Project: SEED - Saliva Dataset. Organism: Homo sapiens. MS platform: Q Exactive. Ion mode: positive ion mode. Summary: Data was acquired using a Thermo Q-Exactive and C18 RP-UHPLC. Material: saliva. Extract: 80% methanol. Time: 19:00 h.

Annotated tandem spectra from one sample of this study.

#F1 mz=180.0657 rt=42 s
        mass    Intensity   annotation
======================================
     106.065            5 C7H8N+ (loss of C2H2O3)
     107.049            6 C7H7O+ (loss of C2H3NO2)
     109.065            3 C7H9O+ (loss of C2HNO2)
     119.049            4 C8H7O+ (loss of CH3NO2)
     134.061           29 C8H8NO+ (loss of CH2O2)
     135.044           13 C8H7O2+ (loss of CH3NO)
     135.082            5
     135.091            8
     137.060            6 C8H9O2+ (loss of HNCO)
     148.039           28 C8H6NO2+ (loss of CH4O)
     151.076            5
     152.070           14 C8H10NO2+ (loss of CO)
     161.108            3
     162.055           21 C9H8NO2+ (loss of H2O)
     162.091           13
     163.087            5
     174.985           28
     180.065          100 C9H10NO3+ precursor
Identity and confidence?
Composition C9H10NO3+; not identified further.

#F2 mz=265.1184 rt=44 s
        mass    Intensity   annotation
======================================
      79.978            6
      82.938            6
      85.065            7     C5H9O+
     120.080            8    C8H10N+
     147.055            7   C8H7N2O+
     165.066           14  C8H9N2O2+
     205.099            8 C11H13N2O2+ (loss of C2H4O2)
     214.021            7
     247.108           35 C13H15N2O3+ (loss of H2O)
     265.118          100 C13H17N2O4+ precursor
Annotation?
Ion C13H17N2O4+, likely [M+H]+ of C13H16N2O4; structure open.

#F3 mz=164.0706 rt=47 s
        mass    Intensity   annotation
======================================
      56.965            2
      79.054            2 C6H7+ (loss of C3H3NO2)
      91.054            4 C7H7+ (loss of C2H3NO2)
      95.049            2 C6H7O+ (loss of C3H3NO)
     109.065            2 C7H9O+ (loss of C2HNO)
     116.966            3
     119.049            2 C8H7O+ (loss of CH3NO)
     122.060            2 C7H8NO+ (loss of C2H2O)
     123.045            5 C7H7O2+ (loss of C2H3N)
     135.068            3   C8H9NO+•
     135.080            2
     136.076            6 C8H10NO+ (loss of CO)
     137.060            3 C8H9O2+ (loss of HCN)
     137.071            2
     139.982            7
     146.060            9 C9H8NO+ (loss of H2O)
     147.092            3
     164.071          100 C9H10NO2+ precursor
What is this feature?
Composition C9H10NO2+; not identified further.

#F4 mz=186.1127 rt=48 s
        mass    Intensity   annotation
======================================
      55.055            9      C4H7+
      56.965            6
      58.066           20     C3H8N+
      83.049           27     C5H7O+
      84.960            6
      88.022           11
      94.065            6 C6H8N+ (loss of C3H8O3)
      98.060            8 C5H8NO+ (loss of C4H8O2)
     100.076            7 C5H10NO+ (loss of C4H6O2)
     101.060            8 C5H9O2+ (loss of C4H7NO)
     111.044            7 C6H7O2+ (loss of C3H9NO)
     125.107           25
     126.055            9 C6H8NO2+ (loss of C3H8O)
     126.091           90 C7H12NO+ (loss of C2H4O2)
     127.095           11
     143.118            8
     168.102           22 C9H14NO2+ (loss of H2O)
     186.113          100 C9H16NO3+ precursor
Best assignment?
Composition C9H16NO3+; not identified further.

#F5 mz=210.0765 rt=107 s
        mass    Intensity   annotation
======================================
      67.035            3
      70.065            5     C4H8N+
      84.960            7
     164.071          100 C9H10NO2+ (loss of CH2O2)
     176.980            6
     181.118            4
     186.965           32
     192.066           29 C10H10NO3+ (loss of H2O)
     210.077           19 C10H12NO4+ precursor
Best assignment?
Ion C10H12NO4+, likely [M+H]+ of C10H11NO4; structure open.

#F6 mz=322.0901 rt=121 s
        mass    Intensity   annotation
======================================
      61.000            3
      70.066            8     C4H8N+
     146.022           29 C6H5NNaO2+
     196.156            3
     199.058           22 C7H12NaO5+
     303.138            4
     322.090          100 C13H17NNaO7+ precursor
Best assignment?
Ion C13H17NNaO7+, likely [M+Na]+ of C13H17NO7; structure open.
Candidates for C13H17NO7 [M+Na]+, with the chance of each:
- COC1C(O)C(O)C(O)C(O)C1OC(=O)c1cccnc1: 0.21
- COC1OC(COC(=O)c2ccccn2)C(O)C(O)C1O: 0.13
- COC1OC(COC(=O)c2cccnc2)C(O)C(O)C1O (in silico): 0.13
- not listed: 0.53

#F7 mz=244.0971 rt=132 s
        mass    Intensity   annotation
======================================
      50.952            2
      70.065           51     C4H8N+
      79.055            4      C6H7+
      84.081            3
      86.060            3
      96.045           74    C5H6NO+
     102.091           24
     103.054           40      C8H7+
     107.049           23     C7H7O+
     123.117            6
     130.050           10   C5H8NO3+
     131.049           65     C9H7O+
     147.076           28
     149.060            6 C9H9O2+ (loss of C5H5NO)
     192.801            3
     227.102            4
     228.080            3
     244.097          100 C14H14NO3+ precursor
Which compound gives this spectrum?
Tentative composition C14H14NO3+.
Candidates, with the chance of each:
- 2-(3-hydroxypyridin-1-ium-1-yl)-3-phenylpropanoate, O=C(O)C(Cc1ccccc1)[n+]1cccc(O)c1 as [M]+: 0.30
- 3-phenyl-2-pyridin-2-yloxypropanoic acid, O=C(O)C(Cc1ccccc1)Oc1ccccn1 as [M+H]+: 0.04
- not listed: 0.66

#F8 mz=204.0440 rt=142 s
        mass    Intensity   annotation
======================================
      56.965           10
      64.903            2
      70.030            2
      70.065            3     C4H8N+
      84.045            3    C4H6NO+
      84.120            2
      95.061            5    C5H7N2+
     111.866            2
     122.071           10 C6H8N3+ (loss of H2O3S)
     126.055            9 C6H8NO2+ (loss of H2N2OS)
     138.055           10
     186.034            3 C6H8N3O2S+ (loss of H2O)
     204.044          100 C6H10N3O3S+ precursor
What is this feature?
Composition C6H10N3O3S+; not identified further. Another ion of the same compound would help confirm this.

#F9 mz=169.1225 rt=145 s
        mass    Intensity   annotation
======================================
      67.055           57      C5H7+
      71.050           55 C4H7O+ (loss of C6H10O)
      81.070          100 C6H9+ (loss of C4H8O2)
      85.065           36 C5H9O+ (loss of C5H8O)
      91.055           30 C7H7+ (loss of C3H10O2)
      93.070           14 C7H9+ (loss of C3H8O2)
      95.086           22 C7H11+ (loss of C3H6O2)
      97.065           27 C6H9O+ (loss of C4H8O)
     105.070           25 C8H9+ (loss of C2H8O2)
     107.086           30 C8H11+ (loss of C2H6O2)
     109.065           60 C7H9O+ (loss of C3H8O)
     123.081           49 C8H11O+ (loss of C2H6O)
     128.951           67
     133.102           24 C10H13+ (loss of 2 H2O)
     146.961           71
     151.040           22
     151.112           43 C10H15O+ (loss of H2O)
     169.122           58 C10H17O2+ precursor
Identity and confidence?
Composition C10H17O2+; not identified further.

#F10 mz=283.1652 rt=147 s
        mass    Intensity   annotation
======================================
      51.067            1
      87.045            2
      89.060            7
     177.140            8  C11H17N2+
     205.134            2 C12H17N2O+ (loss of C2H6O3)
     223.145            4 C12H19N2O2+ (loss of C2H4O2)
     247.145           49 C14H19N2O2+ (loss of 2 H2O)
     265.155           40 C14H21N2O3+ (loss of H2O)
     266.159            3
     283.166          100 C14H23N2O4+ precursor
What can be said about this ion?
Ion C14H23N2O4+, likely [M+H]+ of C14H22N2O4; structure open.

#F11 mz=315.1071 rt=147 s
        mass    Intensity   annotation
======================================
      59.050           65     C3H7O+
      70.065            6
      89.060           58    C4H9O2+
      97.971            4
     102.091            8
     103.076          100   C5H11O2+
     133.077            5
     133.086           32   C6H13O3+
     147.101           20   C7H15O3+
     153.055           27    C8H9O3+
     177.113            6
     269.101            9 C13H17O6+ (loss of CH2O2)
     297.189           10
Which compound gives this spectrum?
Tentative composition C14H19O8+.

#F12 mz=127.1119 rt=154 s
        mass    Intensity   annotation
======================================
      55.055            5 C4H7+ (loss of C4H8O)
      57.070            5 C4H9+ (loss of C4H6O)
      59.050            2
      67.055           36 C5H7+ (loss of C3H8O)
      70.066            2
      71.050           74 C4H7O+ (loss of C4H8)
      81.034            3
      81.070           12 C6H9+ (loss of C2H6O)
      82.065            3
      83.086            4 C6H11+ (loss of C2H4O)
      84.960            8
      85.065           15 C5H9O+ (loss of C3H6)
      85.963            3
      95.049            1
     105.003            1
     109.029            2
     109.101           21 C8H13+ (loss of H2O)
     127.112          100 C8H15O+ precursor
What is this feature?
Ion C8H15O+, likely [M+H]+ of C8H14O; structure open.

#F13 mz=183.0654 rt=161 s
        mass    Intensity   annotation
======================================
      53.039           10      C4H5+
      67.055            5      C5H7+
      72.938            3
      95.049           70 C6H7O+ (loss of C3H4O3)
     111.044            2
     113.964            6
     123.044          100 C7H7O2+ (loss of C2H4O2)
     123.081            6
     125.060            3
     131.975            2
     137.096            5
     140.047           27   C7H8O3+•
     141.959            2
     155.071           36 C8H11O3+ (loss of CO)
     155.975            5
     165.056            3
     165.091            5
     183.065           12 C9H11O4+ precursor
What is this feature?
Syringaldehyde, C9H10O4, [M+H]+, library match (level 2). SMILES COc1cc(C=O)cc(OC)c1O

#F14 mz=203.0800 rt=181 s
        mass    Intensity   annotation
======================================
      70.066           10
      95.060            6    C5H7N2+
     126.055            8 C6H8NO2+ (loss of C5H3N)
     138.055            8 C7H8NO2+ (loss of C4H3N)
     157.076           24 C10H9N2+ (loss of CH2O2)
     158.084            9 C10H10N2+•
     159.092            6 C10H11N2+ (loss of CO2)
     175.075            5
     185.072           56 C11H9N2O+ (loss of H2O)
     203.082          100 C11H11N2O2+ precursor
What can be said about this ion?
Ion C11H11N2O2+, likely [M+H]+ of C11H10N2O2; structure open.
Candidates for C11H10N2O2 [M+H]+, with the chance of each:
- Vasicinone, O=c1c2ccccc2nc2n1CCC2O: 0.22
- not listed: 0.78

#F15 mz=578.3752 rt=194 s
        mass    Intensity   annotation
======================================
      59.050           83     C3H7O+
      62.071            5
      70.066           97
      89.060          100    C4H9O2+
     103.075           64   C5H11O2+
     110.072           12
     127.087           33
     133.086           50   C6H13O3+
     147.102           29   C7H15O3+
     155.082           13
     157.207            6
     177.113           10   C8H17O4+
     191.082            9
     259.328            8
     309.716            7
     404.697            7
     520.136            7
Which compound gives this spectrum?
Composition C25H56NO13+; not identified further. Likely class: Organooxygen compounds.

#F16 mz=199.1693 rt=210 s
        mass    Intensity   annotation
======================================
      55.055           19      C4H7+
      67.055           12      C5H7+
      69.070           47      C5H9+
      71.050           68     C4H7O+
      74.097           19
      79.055           15      C6H7+
      81.070           30      C6H9+
      83.086           10     C6H11+
      85.065            9     C5H9O+
      91.054            7      C7H7+
      93.070           23      C7H9+
      95.086           34     C7H11+
      97.065           79     C6H9O+
      97.101           13     C7H13+
     107.086           18 C8H11+ (loss of C4H12O2)
     109.101            7 C8H13+ (loss of C4H10O2)
     121.101           20 C9H13+ (loss of C3H10O2)
     199.169          100 C12H23O2+ precursor
Which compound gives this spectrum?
Composition C12H23O2+; not identified further.

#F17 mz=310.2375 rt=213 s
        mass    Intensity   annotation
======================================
      68.050            4     C4H6N+
      90.884            2
     108.045            2    C6H6NO+
     111.081            3    C7H11O+
     124.113            2    C8H14N+
     138.128           40    C9H16N+
     156.011            4
     156.077            5
     281.250            2
     292.229            3
     310.237          100 C18H32NO3+ precursor
What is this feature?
Composition C18H32NO3+; not identified further.

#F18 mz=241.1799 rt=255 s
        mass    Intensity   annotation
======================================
      56.965           18
      69.070           11      C5H9+
      71.050           33     C4H7O+
      74.095            6
      95.086           16     C7H11+
      97.065           40     C6H9O+
     107.086            8     C8H11+
     135.117           15    C10H15+
     145.102           10 C11H13+ (loss of C3H12O3)
     181.046            9
     223.170           66 C14H23O2+ (loss of H2O)
     241.180          100 C14H25O3+ precursor
What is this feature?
Composition C14H25O3+; not identified further.

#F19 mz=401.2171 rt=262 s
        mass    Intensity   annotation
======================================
      55.055           28      C4H7+
      67.055            6      C5H7+
      69.070           11      C5H9+
      83.086          100     C6H11+
      97.101           49     C7H13+
     107.086            8     C8H11+
     111.081           42    C7H11O+
     125.096           66    C8H13O+
     129.091            8   C7H13O2+
     139.075            8   C8H11O2+
     157.086           18   C8H13O3+
     171.101            5   C9H15O3+
     175.097           60   C8H15O4+
     189.112           38   C9H17O4+
     213.114           16  C11H17O4+
     227.128           25  C12H19O4+
     383.208            6 C20H31O7+ (loss of H2O)
     401.217           53 C20H33O8+ precursor
Which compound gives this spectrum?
Tentative composition C20H33O8+.

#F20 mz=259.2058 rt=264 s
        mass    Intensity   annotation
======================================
      71.086            9     C5H11+
      81.070            9      C6H9+
      95.085            8     C7H11+
     105.070           31      C8H9+
     129.070           10     C10H9+
     131.086           11    C10H11+
     133.101           15    C10H13+
     143.086            9    C11H11+
     145.101           27    C11H13+
     147.117           28    C11H15+
     157.101           13    C12H13+
     159.118            8    C12H15+
     161.132           31 C12H17+ (loss of C6H10O)
     171.116           15 C13H15+ (loss of C5H12O)
     173.133           29 C13H17+ (loss of C5H10O)
     185.132           14 C14H17+ (loss of C4H10O)
     241.195           35 C18H25+ (loss of H2O)
     259.206          100 C18H27O+ precursor
Best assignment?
Composition C18H27O+; not identified further.
